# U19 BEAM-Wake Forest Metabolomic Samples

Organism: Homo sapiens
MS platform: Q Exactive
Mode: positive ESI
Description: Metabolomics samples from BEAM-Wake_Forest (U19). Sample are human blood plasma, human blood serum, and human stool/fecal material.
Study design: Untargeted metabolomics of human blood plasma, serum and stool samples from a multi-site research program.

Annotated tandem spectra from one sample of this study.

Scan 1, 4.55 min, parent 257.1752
55.0548(17) <C4H7+>
67.0546(8) <C5H7+ loss of C9H18O4>
69.0338(6) <C4H5O+ loss of C10H20O3>
69.0703(97) <C5H9+ loss of C9H16O4>
70.0736(5)
79.0544(6) <C6H7+ loss of C8H18O4>
81.0701(9) <C6H9+ loss of C8H16O4>
83.0857(25) <C6H11+ loss of C8H14O4>
86.0965(5)
93.0700(6) <C7H9+ loss of C7H16O4>
97.1013(70) <C7H13+ loss of C7H12O4>
98.1047(5)
107.0857(17) <C8H11+ loss of C6H14O4>
109.1014(4)
111.0806(4) <C7H11O+ loss of C7H14O3>
125.0965(71) <C8H13O+ loss of C6H12O3>
126.1000(7)
135.0808(7) <C9H11O+ loss of C5H14O3>
143.1069(5) <C8H15O2+ loss of C6H10O2>
153.0914(5) <C9H13O2+ loss of C5H12O2>
167.0857(9)
168.0892(6)
171.1017(26) <C9H15O3+ loss of C5H10O>
189.1126(53) <C9H17O4+ loss of C5H8>
190.1160(7)
221.1540(7) <C14H21O2+ loss of 2 H2O>
239.1646(9) <C14H23O3+ loss of H2O>
257.1750(100) <precursor>
Result: Ion formula C14H25O4+; adduct and structure open. (p = 1.00)

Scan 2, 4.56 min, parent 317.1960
55.0547(11) <C4H7+>
67.0546(10) <C5H7+>
69.0702(60) <C5H9+>
81.0701(19) <C6H9+>
83.0858(19) <C6H11+>
90.9767(14)
93.0701(12) <C7H9+>
95.0857(18) <C7H11+>
97.0650(10) <C6H9O+>
97.1013(43) <C7H13+>
99.0443(11) <C5H7O2+>
101.0598(9) <C5H9O2+>
107.0857(14) <C8H11+>
109.1015(20) <C8H13+>
111.1171(13) <C8H15+>
113.0600(15) <C6H9O2+>
121.1015(9) <C9H13+ loss of C7H16O6>
125.0965(20) <C8H13O+ loss of C8H16O5>
129.0913(100) <C7H13O2+ loss of C9H16O4>
129.1277(10) <C8H17O+ loss of C8H12O5>
133.1016(8) <C10H13+ loss of C6H16O6>
135.1170(10) <C10H15+ loss of C6H14O6>
153.1274(11) <C10H17O+ loss of C6H12O5>
171.1018(17) <C9H15O3+ loss of C7H14O3>
189.1127(45) <C9H17O4+ loss of C7H12O2>
257.1751(19) <C14H25O4+ loss of C2H4O2>
263.2376(12)
299.1857(18) <C16H27O5+ loss of H2O>
Result: Ion C16H29O6+, likely [M+H]+ of C16H28O6; structure open. (p = 0.93)

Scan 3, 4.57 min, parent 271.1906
55.0548(14) <C4H7+>
67.0547(10) <C5H7+>
69.0339(6) <C4H5O+>
69.0703(75) <C5H9+>
81.0701(7) <C6H9+ loss of C9H18O4>
83.0857(16) <C6H11+ loss of C9H16O4>
91.8880(5)
93.0700(9) <C7H9+ loss of C8H18O4>
95.0857(5) <C7H11+ loss of C8H16O4>
97.1013(54) <C7H13+ loss of C8H14O4>
107.0857(31) <C8H11+ loss of C7H16O4>
109.0650(7) <C7H9O+ loss of C8H18O3>
109.1014(6) <C8H13+ loss of C7H14O4>
111.0807(7) <C7H11O+ loss of C8H16O3>
119.0859(5) <C9H11+ loss of C6H16O4>
125.0965(94) <C8H13O+ loss of C7H14O3>
126.1000(6)
133.1016(6) <C10H13+ loss of C5H14O4>
135.0033(11)
135.0809(23) <C9H11O+ loss of C6H16O3>
153.0912(17) <C9H13O2+ loss of C6H14O2>
157.1227(6) <C9H17O2+ loss of C6H10O2>
171.1021(5) <C9H15O3+ loss of C6H12O>
185.1179(11) <C10H17O3+ loss of C5H10O>
203.1284(47) <C10H19O4+ loss of C5H8>
221.1539(9) <C14H21O2+ loss of CH6O2>
237.1850(7)
271.1906(100) <precursor>
Result: Ion formula C15H27O4+; adduct and structure open. (p = 0.98)
